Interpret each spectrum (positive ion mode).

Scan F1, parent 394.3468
394.347(100) <precursor>; 324.266(1) <C23H34N+ (C5H10 lost)>; 323.258(10); 322.253(7) <C23H32N+ (C5H12 lost)>; 251.163(1); 135.101(2); 134.097(15) <C9H12N+>; 106.065(1)
Tentative: DODPA (C28H43N, [M+H]+), CC(C)(C)CC(C)(C)c1ccc(Nc2ccc(C(C)(C)CC(C)(C)C)cc2)cc1, or a close isomer. Elutes at 719 s.

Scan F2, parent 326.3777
326.377(100) <precursor>; 187.222(3); 186.221(30) <C12H28N+ (C10H20 lost)>; 184.203(3)
Didecyl-dimethylammonium, CCCCCCCCCC[N+](C)(C)CCCCCCCCCC or a close isomer (C22H48N, [M]+). Class: Organonitrogen compounds. Elutes at 525 s.
Structure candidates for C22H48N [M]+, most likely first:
Didecyl-dimethylammonium, CCCCCCCCCC[N+](C)(C)CCCCCCCCCC (0.96)
something else (0.04)

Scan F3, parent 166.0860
121.084(9); 120.081(100) <C8H10N+ phenylalanine immonium>; 119.073(3); 118.064(4) <C8H8N+ (CH4O2 lost)>; 107.049(3); 104.057(11); 103.055(100) <C8H7+ (CH5NO2 lost)>; 102.047(5); 94.075(2); 93.071(5) <C7H9+ (C2H3NO2 lost)>; 91.055(7) <C7H7+ benzyl/tropylium>
Phenylalanine, NC(Cc1ccccc1)C(=O)O; C9H11NO2, [M+H]+. No standard was run. Elutes at 55 s.
Structure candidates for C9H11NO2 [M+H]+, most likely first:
Phenylalanine, NC(Cc1ccccc1)C(=O)O (0.93)
something else (0.07)

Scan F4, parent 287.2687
270.242(13) <C16H32NO2+ (NH3 lost)>; 228.222(3); 227.219(16); 226.216(100) <C14H28NO+ (C2H7NO lost)>
Likely formula C16H34N2O2 ([M+H]+, ion C16H35N2O2+). Elutes at 361 s.
Structure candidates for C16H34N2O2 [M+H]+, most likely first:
N-[2-(2-hydroxyethylamino)ethyl]dodecanamide, CCCCCCCCCCCC(=O)NCCNCCO (0.47)
N-(2-aminoethyl)-N-(2-hydroxyethyl)dodecanamide, CCCCCCCCCCCC(=O)N(CCN)CCO (0.05)
something else (0.48)

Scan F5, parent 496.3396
496.343(14) <precursor>; 333.166(4); 314.276(4); 313.279(13); 259.113(5); 185.076(5); 184.073(100) <C5H15NO4P+>; 178.987(4); 166.063(5); 164.990(4); 124.999(7) <C2H6O4P+>; 105.108(3); 104.106(21) <C5H14NO+>
[M+H]+ of LPC 16:0, C24H50NO7P (rule-based lipid annotation). Elutes at 465 s.

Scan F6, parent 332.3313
332.331(74) <precursor>; 242.278(2); 241.271(16); 240.268(100) <C16H34N+ (C7H8 lost)>; 92.057(4); 91.055(19) <C7H7+>
Benzyl-dimethyl-tetradecylammonium, CCCCCCCCCCCCCC[N+](C)(C)Cc1ccccc1 or a close isomer (C23H42N, [M]+). Elutes at 501 s.
Structure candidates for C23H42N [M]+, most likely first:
Benzyl-dimethyl-tetradecylammonium, CCCCCCCCCCCCCC[N+](C)(C)Cc1ccccc1 (0.97)
something else (0.03)

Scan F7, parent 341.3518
341.354(9) <precursor>; 323.312(8); 322.310(24); 304.294(5); 297.295(15); 296.296(100) <C19H38NO+ (C2H7N lost)>; 295.321(5); 292.300(5) <C20H38N+ (CH7NO lost)>; 120.102(7)
Likely formula C21H44N2O ([M+H]+, ion C21H45N2O+). Elutes at 470 s.
Structure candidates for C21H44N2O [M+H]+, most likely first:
N-[3-(dimethylamino)propyl]hexadecanamide, CCCCCCCCCCCCCCCC(=O)NCCCN(C)C (0.46)
N-[2-(dimethylamino)ethyl]heptadecanamide, CCCCCCCCCCCCCCCCC(=O)NCCN(C)C (0.05)
something else (0.49)

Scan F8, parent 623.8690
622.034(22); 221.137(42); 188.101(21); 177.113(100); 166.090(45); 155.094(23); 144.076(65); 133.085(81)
Unknown. Elutes at 286 s.

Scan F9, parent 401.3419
401.342(100) <precursor>; 384.335(7); 383.332(25) <C27H43O+ (H2O lost)>; 366.323(6); 365.320(6) <C27H41+ (2 H2O lost)>; 253.199(9); 247.240(7) <C18H31+ (C9H14O2 lost)>; 229.158(8) <C16H21O+ (C11H24O lost)>; 213.166(6); 211.147(7) <C16H19+ (C11H26O2 lost)>; 201.164(8) <C15H21+>; 175.111(13) <C12H15O+>; 173.131(7) <C13H17+>; 163.112(7) <C11H15O+>; 159.116(16) <C12H15+>; 157.102(18) <C12H13+>; 147.115(8) <C11H15+>; 145.102(11) <C11H13+>; 135.117(11) <C10H15+>; 123.115(7) <C9H15+>; 109.103(11) <C8H13+>; 95.089(8)
Ion formula C27H45O2+; adduct and structure open. Class: Steroids and steroid derivatives. Elutes at 649 s.
Structure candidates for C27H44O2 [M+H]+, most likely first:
alfacalcidol, C=C1C(=CC=C2CCCC3(C)C2CCC3C(C)CCCC(C)C)CC(O)CC1O (0.30)
7-Oxocholesterol, CC(C)CCCC(C)C1CCC2C3C(=O)C=C4CC(O)CCC4(C)C3CCC12C (0.14)
CC(C)CCCC(C)C1CCC2C3C(C=O)=C4CC(O)CCC4(C)C3CCC12C (0.09)
CC(C)CCCC(C)C1CCC2C3CC=C4CC(O)CC(=O)C4(C)C3CCC12C (0.07)
CC(C)CCCC(C)C1CCC2C3C(=O)C4OC45CCCCC5(C)C3CCC12C (0.06)
something else (0.34)

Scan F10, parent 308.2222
308.222(100) <precursor>; 291.214(20); 290.211(93) <C18H28NO2+ (H2O lost)>; 263.221(4); 262.213(16); 206.154(4) <C13H20NO+ (C5H10O2 lost)>; 192.140(9) <C12H18NO+ (C6H12O2 lost)>; 180.138(5) <C11H18NO+ (C7H12O2 lost)>; 179.130(19); 178.120(6); 177.117(3); 150.090(3); 137.082(4); 136.076(12) <C8H10NO+ (C10H20O2 lost)>; 123.067(9); 122.060(13) <C7H8NO+ (C11H22O2 lost)>
Likely formula C18H29NO3 ([M+H]+, ion C18H30NO3+). Elutes at 303 s.

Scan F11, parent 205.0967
188.071(17) <C11H10NO2+ (NH3 lost)>; 171.063(5); 170.061(15) <C11H8NO+ (H2O + NH3 lost)>; 160.097(5); 159.092(19) <C10H11N2+ tryptophan immonium>; 147.064(11); 146.060(81) <C9H8NO+ (C2H5NO lost)>; 145.081(6); 144.080(37); 144.044(6); 143.072(42); 142.065(20) <C10H8N+ (CH5NO2 lost)>; 133.085(4); 132.081(28) <C9H10N+ (C2H3NO2 lost)>; 131.070(6); 130.065(17) <C9H8N+ indolylmethyl (quinolinium)>; 119.067(7); 118.066(100) <C8H8N+ (C3H5NO2 lost)>; 117.059(38); 116.055(6); 115.053(27) <C9H7+ (C2H6N2O2 lost)>; 91.054(5) <C7H7+ (C4H6N2O2 lost)>
Tryptophan, C11H12N2O2, [M+H]+, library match (level 2). SMILES NC(Cc1c[nH]c2ccccc12)C(=O)O. Elutes at 145 s.

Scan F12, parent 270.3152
270.315(100) <precursor>; 254.111(5); 239.088(9); 225.070(7); 158.189(35) <C10H24N+ (C8H16 lost)>
Ion formula C18H40N+; adduct and structure open. Elutes at 440 s.

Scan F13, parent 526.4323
524.391(18); 510.417(6); 509.405(26) <C27H57O8+ (NH3 lost)>; 328.205(7); 327.202(29) <C14H31O8+ (C13H29N lost)>; 315.287(13); 283.173(9) <C12H27O7+>; 272.261(6) <C16H34NO2+>; 271.264(10) <C17H35O2+>; 239.146(9) <C10H23O6+>; 221.135(9); 195.122(8) <C8H19O5+>; 183.210(22) <C13H27+>; 178.116(11); 177.112(61); 141.165(6) <C10H21+>; 135.103(8) <C6H15O3+>; 133.086(100); 127.147(9) <C9H19+>; 117.091(11) <C6H13O2+>; 113.132(5) <C8H17+>; 89.059(8)
Likely formula C27H56O8 ([M+NH4]+, ion C27H60NO8+). Elutes at 548 s.
Structure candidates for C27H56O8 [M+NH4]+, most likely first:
CCCCCCCCCCCCCOCCOCCOCCOCCOCCOCCOCCO (0.23)
CC(C)CCCCCCCCCCOCCOCCOCCOCCOCCOCCOCCO (0.15)
something else (0.62)

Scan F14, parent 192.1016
192.101(100) <precursor>; 181.073(21); 174.093(8) <C11H12NO+ (H2O lost)>; 165.075(5); 164.070(13) <C9H10NO2+ (C2H4 lost)>; 151.097(8); 150.093(51) <C9H12NO+ (C2H2O lost)>; 149.082(17); 148.076(8) <C9H10NO+ (C2H4O lost)>; 139.065(7); 135.064(10); 134.061(35) <C8H8NO+ (C3H6O lost)>; 122.060(11) <C7H8NO+ (C4H6O lost)>; 108.081(18) <C7H10N+ (C4H4O2 lost)>; 107.073(12); 106.064(10) <C7H8N+ (C4H6O2 lost)>
Ion formula C11H14NO2+; adduct and structure open. Elutes at 196 s.

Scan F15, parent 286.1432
286.141(13) <precursor>; 202.057(7); 201.055(100) <C12H9O3+ (C5H11N lost)>; 173.058(10) <C11H9O2+ (C6H11NO lost)>; 171.044(23) <C11H7O2+ (C6H13NO lost)>; 159.045(6) <C10H7O2+ (C7H13NO lost)>; 144.054(5); 143.050(16) <C10H7O+ (C7H13NO2 lost)>; 135.045(20) <C8H7O2+ (C9H13NO lost)>; 116.056(5); 115.055(21) <C9H7+ (C8H13NO3 lost)>
Piperine, C17H19NO3, [M+H]+, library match (level 2). SMILES O=C(C=CC=Cc1ccc2c(c1)OCO2)N1CCCCC1. Elutes at 396 s.

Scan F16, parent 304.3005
304.300(83) <precursor>; 213.240(16); 212.237(100) <C14H30N+ (C7H8 lost)>; 92.058(5); 91.054(23) <C7H7+>
Benzododecinium, CCCCCCCCCCCC[N+](C)(C)Cc1ccccc1 or a close isomer (C21H38N, [M]+). Class: Benzene and substituted derivatives. Elutes at 455 s.
Structure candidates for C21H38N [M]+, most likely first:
Benzododecinium, CCCCCCCCCCCC[N+](C)(C)Cc1ccccc1 (0.97)
something else (0.03)

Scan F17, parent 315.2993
315.299(4) <precursor>; 298.273(15) <C18H36NO2+ (NH3 lost)>; 255.250(21); 254.248(100) <C16H32NO+ (C2H7NO lost)>
Likely formula C18H38N2O2 ([M+H]+, ion C18H39N2O2+). Elutes at 407 s.
Structure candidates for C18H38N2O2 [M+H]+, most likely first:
N-[2-(2-hydroxyethylamino)ethyl]tetradecanamide, CCCCCCCCCCCCCC(=O)NCCNCCO (0.30)
N-(2-aminoethyl)-N-(2-hydroxyethyl)tetradecanamide, CCCCCCCCCCCCCC(=O)N(CCN)CCO (0.07)
something else (0.63)

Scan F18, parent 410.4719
410.471(100) <precursor>; 270.309(4); 242.283(12) <C16H36N+ (C12H24 lost)>; 228.270(5) <C15H34N+ (C13H26 lost)>
Ion formula C28H60N+; adduct and structure open. Elutes at 656 s.
Structure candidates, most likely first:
dodecyl-ethyl-methyl-tridecan-2-ylazanium, CCCCCCCCCCCC[N+](C)(CC)C(C)CCCCCCCCCCC as [M]+ (0.11)
dodecyl-ethyl-methyl-tridecylazanium, CCCCCCCCCCCCC[N+](C)(CC)CCCCCCCCCCCC as [M]+ (0.03)
N-dodecyl-N-propyltridecan-1-amine, CCCCCCCCCCCCCN(CCC)CCCCCCCCCCCC as [M+H]+ (0.03)
something else (0.83)

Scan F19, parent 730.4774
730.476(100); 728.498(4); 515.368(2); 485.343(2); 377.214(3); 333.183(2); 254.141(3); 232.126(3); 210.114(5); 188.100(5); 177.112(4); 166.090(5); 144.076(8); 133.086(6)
Unassigned. Elutes at 640 s.

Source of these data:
Organism listed for the study: Homo sapiens
Instrument: maXis
Sample metadata: material: child mattress dust; health: no asthma
Title: Mattress Dust
Keywords: asthma
